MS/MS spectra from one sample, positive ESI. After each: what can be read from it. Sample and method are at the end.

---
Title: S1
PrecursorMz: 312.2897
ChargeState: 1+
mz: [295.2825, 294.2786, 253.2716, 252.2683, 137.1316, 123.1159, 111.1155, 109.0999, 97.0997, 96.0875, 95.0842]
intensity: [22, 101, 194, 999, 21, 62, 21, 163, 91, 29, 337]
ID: Tentative composition C19H38NO2+. (p = 0.74). Eluted at 692 s.
Fragment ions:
294.2786 C19H36NO+
252.2683 C17H34N+
123.1159 C9H15+
109.0999 C8H13+
97.0997 C7H13+
95.0842 C7H11+

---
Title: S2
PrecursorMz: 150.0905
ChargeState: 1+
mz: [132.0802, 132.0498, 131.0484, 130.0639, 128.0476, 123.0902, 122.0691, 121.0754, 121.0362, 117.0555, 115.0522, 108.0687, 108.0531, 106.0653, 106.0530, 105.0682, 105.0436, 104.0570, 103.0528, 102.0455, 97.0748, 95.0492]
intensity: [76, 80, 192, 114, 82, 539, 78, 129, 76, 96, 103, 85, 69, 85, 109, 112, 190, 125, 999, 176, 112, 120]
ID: Ion formula C9H12NO+; adduct and structure open. (p = 0.98). Eluted at 113 s.
Fragment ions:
132.0802 C9H10N+
115.0522 C9H7+
106.0653 C7H8N+
105.0682 C8H9+
103.0528 C8H7+
95.0492 C6H7O+

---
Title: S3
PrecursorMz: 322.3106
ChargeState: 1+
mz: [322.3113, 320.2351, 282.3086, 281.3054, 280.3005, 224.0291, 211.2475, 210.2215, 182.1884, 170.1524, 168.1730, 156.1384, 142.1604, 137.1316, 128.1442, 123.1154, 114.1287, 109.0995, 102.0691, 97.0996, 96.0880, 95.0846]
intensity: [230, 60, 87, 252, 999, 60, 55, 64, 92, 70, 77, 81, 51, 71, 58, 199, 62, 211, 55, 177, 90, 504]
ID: Ion formula C21H40NO+; adduct and structure open. (p = 0.96). Eluted at 757 s.
Fragment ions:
322.3113 precursor
280.3005 C19H38N+
210.2215 C14H28N+
182.1884 C12H24N+
170.1524 C10H20NO+
168.1730 C11H22N+
156.1384 C9H18NO+
137.1316 C10H17+
128.1442 C8H18N+
123.1154 C9H15+
114.1287 C7H16N+
109.0995 C8H13+
97.0996 C7H13+
95.0846 C7H11+

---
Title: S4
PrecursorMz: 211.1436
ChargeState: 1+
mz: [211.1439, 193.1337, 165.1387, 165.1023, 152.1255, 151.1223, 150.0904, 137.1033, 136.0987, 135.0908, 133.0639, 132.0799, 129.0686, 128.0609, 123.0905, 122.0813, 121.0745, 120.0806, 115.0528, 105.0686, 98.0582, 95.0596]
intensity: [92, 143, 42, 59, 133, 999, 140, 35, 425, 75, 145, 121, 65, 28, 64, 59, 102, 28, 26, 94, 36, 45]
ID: Likely formula C11H18N2O2 ([M+H]+, ion C11H19N2O2+). (p = 0.97). Eluted at 116 s.
Fragment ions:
211.1439 precursor
193.1337 C11H17N2O+
165.1387 C10H17N2+
165.1023 C9H13N2O+
151.1223 C9H15N2+
150.0904 C9H12NO+
135.0908 C8H11N2+
133.0639 C9H9O+
132.0799 C9H10N+
129.0686 C10H9+
123.0905 C7H11N2+
121.0745 C7H9N2+
105.0686 C8H9+
95.0596 C5H7N2+

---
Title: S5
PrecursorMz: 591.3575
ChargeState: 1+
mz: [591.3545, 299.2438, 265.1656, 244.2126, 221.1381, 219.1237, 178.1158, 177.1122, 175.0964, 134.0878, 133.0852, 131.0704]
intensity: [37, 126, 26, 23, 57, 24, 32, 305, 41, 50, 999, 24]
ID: Ion formula C26H55O14+; adduct and structure open. Likely class: Organooxygen compounds. (p = 0.93). Eluted at 306 s.
Fragment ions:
591.3545 precursor
221.1381 C10H21O5+
177.1122 C8H17O4+
175.0964 C8H15O4+
133.0852 C6H13O3+

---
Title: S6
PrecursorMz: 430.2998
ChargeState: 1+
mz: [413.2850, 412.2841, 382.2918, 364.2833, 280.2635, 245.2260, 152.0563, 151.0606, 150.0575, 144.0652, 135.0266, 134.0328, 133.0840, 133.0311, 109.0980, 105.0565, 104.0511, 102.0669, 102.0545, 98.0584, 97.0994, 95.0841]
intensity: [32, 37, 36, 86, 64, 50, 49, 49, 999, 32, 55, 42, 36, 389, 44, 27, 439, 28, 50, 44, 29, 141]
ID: Likely formula C23H43NO4S ([M+H]+, ion C23H44NO4S+). Likely class: Carboxylic acids and derivatives. (p = 0.97). Eluted at 715 s.
Fragment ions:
280.2635 C18H34NO+
150.0575 C5H12NO2S+
135.0266 C8H7S+
133.0311 C5H9O2S+
104.0511 C4H10NS+
102.0545 C4H8NO2+
98.0584 C5H8NO+
95.0841 C7H11+

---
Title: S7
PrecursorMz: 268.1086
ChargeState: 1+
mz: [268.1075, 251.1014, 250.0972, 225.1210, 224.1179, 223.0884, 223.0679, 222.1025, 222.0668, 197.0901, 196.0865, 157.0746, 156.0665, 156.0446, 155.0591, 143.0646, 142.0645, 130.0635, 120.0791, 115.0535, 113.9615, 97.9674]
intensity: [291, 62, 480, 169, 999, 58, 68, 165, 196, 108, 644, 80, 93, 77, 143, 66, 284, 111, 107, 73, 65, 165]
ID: Likely formula C15H13N3O2 ([M+H]+, ion C15H14N3O2+). Likely class: Indoles and derivatives. (p = 0.96). Eluted at 216 s.
Fragment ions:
268.1075 precursor
250.0972 C15H12N3O+
224.1179 C14H14N3+
222.1025 C14H12N3+
196.0865 C12H10N3+
157.0746 C10H9N2+
156.0446 C10H6NO+
155.0591 C10H7N2+
142.0645 C10H8N+
130.0635 C9H8N+
120.0791 C8H10N+
115.0535 C9H7+
Chance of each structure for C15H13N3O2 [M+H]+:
O=C(O)c1c(-c2c[nH]c3ccccc23)nc2n1CCC2 (in silico) 0.13
not listed 0.87

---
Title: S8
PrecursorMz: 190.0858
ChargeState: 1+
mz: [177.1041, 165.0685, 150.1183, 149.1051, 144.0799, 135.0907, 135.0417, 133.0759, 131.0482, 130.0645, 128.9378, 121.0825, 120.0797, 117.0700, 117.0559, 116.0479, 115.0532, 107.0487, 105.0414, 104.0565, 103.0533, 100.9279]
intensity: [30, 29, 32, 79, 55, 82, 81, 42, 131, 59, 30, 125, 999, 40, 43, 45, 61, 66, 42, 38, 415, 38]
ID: Likely formula C11H11NO2 ([M+H]+, ion C11H12NO2+). (p = 0.97). Eluted at 277 s.
Fragment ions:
144.0799 C10H10N+
135.0417 C8H7O2+
131.0482 C9H7O+
130.0645 C9H8N+
120.0797 C8H10N+
116.0479 C8H6N+
115.0532 C9H7+
107.0487 C7H7O+
103.0533 C8H7+

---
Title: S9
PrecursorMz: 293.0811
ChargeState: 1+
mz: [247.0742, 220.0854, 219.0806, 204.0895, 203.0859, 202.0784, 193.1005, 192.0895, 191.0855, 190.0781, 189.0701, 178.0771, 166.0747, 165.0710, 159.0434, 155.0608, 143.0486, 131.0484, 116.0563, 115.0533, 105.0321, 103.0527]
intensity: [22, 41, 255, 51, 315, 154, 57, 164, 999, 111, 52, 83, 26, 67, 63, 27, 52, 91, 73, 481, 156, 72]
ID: Likely formula C18H12O4 ([M+H]+, ion C18H13O4+). (p = 0.94). Eluted at 569 s.
Fragment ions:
219.0806 C16H11O+
203.0859 C16H11+
193.1005 C15H13+
191.0855 C15H11+
189.0701 C15H9+
159.0434 C10H7O2+
143.0486 C10H7O+
131.0484 C9H7O+
115.0533 C9H7+
105.0321 C7H5O+
103.0527 C8H7+
Chance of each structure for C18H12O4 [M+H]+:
O=C1OC(=O)C2C1C1OC2(c2ccccc2)c2ccccc21 0.17
Ralfuranone I, O=C(O)C1=C(c2ccccc2)C(=Cc2ccccc2)C(=O)O1 0.14
3,6-diphenylcyclohexane-1,2,4,5-tetrone, O=C1C(=O)C(c2ccccc2)C(=O)C(=O)C1c1ccccc1 0.04
not listed 0.65

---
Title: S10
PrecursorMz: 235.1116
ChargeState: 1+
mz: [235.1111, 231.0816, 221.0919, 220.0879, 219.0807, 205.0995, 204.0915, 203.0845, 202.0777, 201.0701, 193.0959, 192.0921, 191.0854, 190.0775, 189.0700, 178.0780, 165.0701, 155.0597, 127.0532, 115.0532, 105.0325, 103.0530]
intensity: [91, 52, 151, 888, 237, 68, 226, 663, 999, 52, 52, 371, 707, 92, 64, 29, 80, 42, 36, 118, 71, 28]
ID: Ion formula C17H15O+; adduct and structure open. (p = 1.00). Eluted at 575 s.
Fragment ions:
235.1111 precursor
219.0807 C16H11O+
205.0995 C16H13+
203.0845 C16H11+
201.0701 C16H9+
191.0854 C15H11+
189.0700 C15H9+
165.0701 C13H9+
115.0532 C9H7+
105.0325 C7H5O+

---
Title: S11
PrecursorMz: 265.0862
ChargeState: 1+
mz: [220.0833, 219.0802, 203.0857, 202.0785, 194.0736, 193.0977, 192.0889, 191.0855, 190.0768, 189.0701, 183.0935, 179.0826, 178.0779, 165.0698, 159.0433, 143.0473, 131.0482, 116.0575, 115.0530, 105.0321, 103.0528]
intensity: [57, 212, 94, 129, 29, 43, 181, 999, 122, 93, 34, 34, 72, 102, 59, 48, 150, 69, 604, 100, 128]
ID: Ion formula C17H13O3+; adduct and structure open. (p = 1.00). Eluted at 570 s.
Fragment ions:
219.0802 C16H11O+
203.0857 C16H11+
191.0855 C15H11+
189.0701 C15H9+
165.0698 C13H9+
159.0433 C10H7O2+
143.0473 C10H7O+
131.0482 C9H7O+
115.0530 C9H7+
105.0321 C7H5O+
103.0528 C8H7+

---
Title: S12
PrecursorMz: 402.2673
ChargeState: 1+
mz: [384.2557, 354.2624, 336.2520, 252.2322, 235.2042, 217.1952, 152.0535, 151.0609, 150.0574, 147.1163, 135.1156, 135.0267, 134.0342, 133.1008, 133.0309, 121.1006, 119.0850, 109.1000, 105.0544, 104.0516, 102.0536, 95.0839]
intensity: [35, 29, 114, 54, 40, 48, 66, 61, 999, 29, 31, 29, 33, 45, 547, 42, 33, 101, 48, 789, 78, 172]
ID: Likely formula C21H39NO4S ([M+H]+, ion C21H40NO4S+). Likely class: Carboxylic acids and derivatives. (p = 0.99). Eluted at 652 s.
Fragment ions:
252.2322 C16H30NO+
235.2042 C16H27O+
152.0535 C8H10NS+
150.0574 C5H12NO2S+
133.1008 C10H13+
133.0309 C5H9O2S+
121.1006 C9H13+
109.1000 C8H13+
104.0516 C4H10NS+
102.0536 C4H8NO2+
95.0839 C7H11+

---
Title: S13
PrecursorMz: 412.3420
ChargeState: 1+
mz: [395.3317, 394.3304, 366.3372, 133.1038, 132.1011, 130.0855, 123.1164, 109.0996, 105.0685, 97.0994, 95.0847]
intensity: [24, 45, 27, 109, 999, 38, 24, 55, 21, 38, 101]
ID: Ion formula C24H46NO4+; adduct and structure open. (p = 1.00). Eluted at 741 s.
Fragment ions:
394.3304 C24H44NO3+
132.1011 C6H14NO2+
109.0996 C8H13+
95.0847 C7H11+

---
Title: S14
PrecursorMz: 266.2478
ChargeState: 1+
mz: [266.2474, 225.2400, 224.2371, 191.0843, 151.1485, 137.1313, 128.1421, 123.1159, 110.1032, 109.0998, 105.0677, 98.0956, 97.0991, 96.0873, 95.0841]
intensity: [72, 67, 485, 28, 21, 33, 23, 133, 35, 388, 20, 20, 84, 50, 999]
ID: Ion formula C17H32NO+; adduct and structure open. (p = 0.99). Eluted at 636 s.
Fragment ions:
266.2474 precursor
224.2371 C15H30N+
123.1159 C9H15+
109.0998 C8H13+
97.0991 C7H13+
95.0841 C7H11+

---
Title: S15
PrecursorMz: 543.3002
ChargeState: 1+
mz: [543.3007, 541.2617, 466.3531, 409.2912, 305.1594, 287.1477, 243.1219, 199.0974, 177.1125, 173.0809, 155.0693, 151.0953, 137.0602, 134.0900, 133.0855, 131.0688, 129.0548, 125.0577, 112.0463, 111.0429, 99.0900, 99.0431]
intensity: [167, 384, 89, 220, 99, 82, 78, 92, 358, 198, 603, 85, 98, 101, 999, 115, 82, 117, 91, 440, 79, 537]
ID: Likely formula C24H46O13 ([M+H]+, ion C24H47O13+). (p = 0.91). Eluted at 285 s.
Fragment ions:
543.3007 precursor
305.1594 C14H25O7+
287.1477 C14H23O6+
243.1219 C12H19O5+
199.0974 C10H15O4+
177.1125 C8H17O4+
173.0809 C8H13O4+
155.0693 C8H11O3+
151.0953 C6H15O4+
137.0602 C8H9O2+
133.0855 C6H13O3+
131.0688 C6H11O3+
129.0548 C6H9O3+
125.0577 C7H9O2+
111.0429 C6H7O2+
99.0431 C5H7O2+
Chance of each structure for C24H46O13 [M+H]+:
O=C(CCCCC(=O)OCCOCCOCCOCCOCCO)OCCOCCOCCOCCO (in silico) 0.15
O=C(O)CCCCC(=O)OCCOCCOCCOCCOCCOCCOCCOCCOCCO 0.07
not listed 0.78

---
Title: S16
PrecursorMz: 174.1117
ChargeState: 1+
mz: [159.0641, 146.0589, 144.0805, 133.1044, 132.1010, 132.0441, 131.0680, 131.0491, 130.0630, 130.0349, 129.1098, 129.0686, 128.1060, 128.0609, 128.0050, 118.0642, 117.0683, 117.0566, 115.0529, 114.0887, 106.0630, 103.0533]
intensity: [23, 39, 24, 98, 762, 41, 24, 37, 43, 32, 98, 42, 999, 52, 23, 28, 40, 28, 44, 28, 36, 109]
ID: Likely formula C8H15NO3 ([M+H]+, ion C8H16NO3+). Likely class: Carboxylic acids and derivatives. (p = 0.95). Eluted at 232 s.
Fragment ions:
132.1010 C6H14NO2+
128.1060 C7H14NO+
103.0533 C8H7+
Chance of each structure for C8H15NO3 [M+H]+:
N-acetyl-l-leucine, CC(=O)NC(CC(C)C)C(=O)O 0.31
N-Acetyl-allo-isoleucine, CCC(C)C(NC(C)=O)C(=O)O 0.13
N-acetyl-d-norleucine, CCCCC(NC(C)=O)C(=O)O 0.06
not listed 0.50

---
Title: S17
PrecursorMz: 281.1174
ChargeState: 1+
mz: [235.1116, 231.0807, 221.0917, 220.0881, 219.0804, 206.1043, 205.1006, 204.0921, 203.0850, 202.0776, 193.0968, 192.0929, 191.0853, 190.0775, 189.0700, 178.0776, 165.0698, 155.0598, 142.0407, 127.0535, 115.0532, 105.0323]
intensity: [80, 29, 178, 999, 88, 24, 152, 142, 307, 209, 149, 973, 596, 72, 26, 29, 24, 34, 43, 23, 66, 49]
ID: xenofuranone, C18H16O3, [M+H]+, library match (level 2). SMILES COC1=C(c2ccccc2)C(Cc2ccccc2)OC1=O. Compound class: Dihydrofurans. Eluted at 573 s.
Fragment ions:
235.1116 C17H15O+
231.0807 C17H11O+
219.0804 C16H11O+
205.1006 C16H13+
203.0850 C16H11+
191.0853 C15H11+
189.0700 C15H9+
165.0698 C13H9+
127.0535 C10H7+
115.0532 C9H7+
105.0323 C7H5O+

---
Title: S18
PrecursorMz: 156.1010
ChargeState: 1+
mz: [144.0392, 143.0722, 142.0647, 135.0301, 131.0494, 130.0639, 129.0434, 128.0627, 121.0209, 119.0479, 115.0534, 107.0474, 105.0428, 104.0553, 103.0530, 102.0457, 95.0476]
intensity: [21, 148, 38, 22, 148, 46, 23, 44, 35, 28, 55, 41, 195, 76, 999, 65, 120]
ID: Ion formula C8H14NO2+; adduct and structure open. (p = 0.98). Eluted at 233 s.
Fragment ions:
107.0474 C7H7O+
103.0530 C8H7+
95.0476 C6H7O+

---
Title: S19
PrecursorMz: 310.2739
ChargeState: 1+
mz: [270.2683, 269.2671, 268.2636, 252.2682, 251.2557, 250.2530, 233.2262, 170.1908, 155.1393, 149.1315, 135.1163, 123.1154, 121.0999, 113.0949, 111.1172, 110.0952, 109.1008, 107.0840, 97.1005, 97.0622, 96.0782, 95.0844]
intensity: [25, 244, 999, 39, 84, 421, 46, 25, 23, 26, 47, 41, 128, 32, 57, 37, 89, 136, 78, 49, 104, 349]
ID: Tentative composition C19H36NO2+. (p = 0.84). Eluted at 719 s.
Fragment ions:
268.2636 C17H34NO+
250.2530 C17H32N+
233.2262 C17H29+
135.1163 C10H15+
123.1154 C9H15+
121.0999 C9H13+
111.1172 C8H15+
109.1008 C8H13+
107.0840 C8H11+
97.1005 C7H13+
95.0844 C7H11+

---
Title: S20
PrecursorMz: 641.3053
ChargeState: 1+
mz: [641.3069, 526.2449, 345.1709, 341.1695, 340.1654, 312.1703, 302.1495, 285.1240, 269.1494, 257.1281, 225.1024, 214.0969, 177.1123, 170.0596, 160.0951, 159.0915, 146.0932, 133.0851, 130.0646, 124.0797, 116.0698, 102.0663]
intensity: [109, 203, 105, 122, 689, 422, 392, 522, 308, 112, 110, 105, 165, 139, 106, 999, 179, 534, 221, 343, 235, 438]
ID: Likely formula C35H40N6O6 ([M+H]+, ion C35H41N6O6+). (p = 0.96). Eluted at 488 s.
Fragment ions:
641.3069 precursor
526.2449 C30H32N5O4+
225.1024 C14H13N2O+
214.0969 C12H12N3O+
170.0596 C11H8NO+
159.0915 C10H11N2+
130.0646 C9H8N+
116.0698 C5H10NO2+
102.0663 C3H8N3O+

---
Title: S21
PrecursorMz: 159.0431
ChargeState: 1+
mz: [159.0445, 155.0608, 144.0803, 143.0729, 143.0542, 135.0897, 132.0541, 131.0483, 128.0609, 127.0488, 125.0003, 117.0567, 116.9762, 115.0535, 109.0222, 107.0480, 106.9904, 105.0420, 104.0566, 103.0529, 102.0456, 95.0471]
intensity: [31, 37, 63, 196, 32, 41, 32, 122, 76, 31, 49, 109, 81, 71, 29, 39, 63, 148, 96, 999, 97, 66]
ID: Ion formula C10H7O2+; adduct and structure open. (p = 1.00). Eluted at 224 s.
Fragment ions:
159.0445 precursor
131.0483 C9H7O+
115.0535 C9H7+
103.0529 C8H7+
Chance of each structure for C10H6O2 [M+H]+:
1,2-Naphthoquinone, O=C1C=Cc2ccccc2C1=O 0.10
azulene-1,8-dione, O=C1C=Cc2ccccc(=O)c21 0.07
not listed 0.83

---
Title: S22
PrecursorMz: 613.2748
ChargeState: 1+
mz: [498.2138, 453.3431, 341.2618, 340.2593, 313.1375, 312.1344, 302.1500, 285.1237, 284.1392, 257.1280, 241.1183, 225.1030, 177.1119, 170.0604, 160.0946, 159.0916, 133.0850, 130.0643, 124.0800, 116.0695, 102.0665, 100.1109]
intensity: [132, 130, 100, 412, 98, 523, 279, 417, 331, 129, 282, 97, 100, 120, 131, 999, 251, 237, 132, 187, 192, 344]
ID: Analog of xeneprotide A (CC1OC(=O)C2CCCN2C(=O)C(Cc2c[nH]c3ccccc23)NC(=O)C(Cc2c[nH]c3ccccc23)NC(=O)C1NC(=O)Cc1ccccc1); mass difference -76.0313, -C6H4. Ion C33H37N6O6+, neutral C33H36N6O6. The formula is firmer than the structure. Eluted at 446 s.
Fragment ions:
498.2138 C28H28N5O4+
225.1030 C14H13N2O+
170.0604 C11H8NO+
159.0916 C10H11N2+
130.0643 C9H8N+
116.0695 C5H10NO2+

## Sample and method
Organism or sample type: Photorhabdus or Xenorhabdus
Mass spectrometer: impact
Preparation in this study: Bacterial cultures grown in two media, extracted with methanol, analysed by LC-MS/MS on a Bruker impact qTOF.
Material: bacterial culture extract
Method: Bruker impact qTOF LC-MS/MS
Extract: methanol
Title: PhotoXeno Thai screen
Accession: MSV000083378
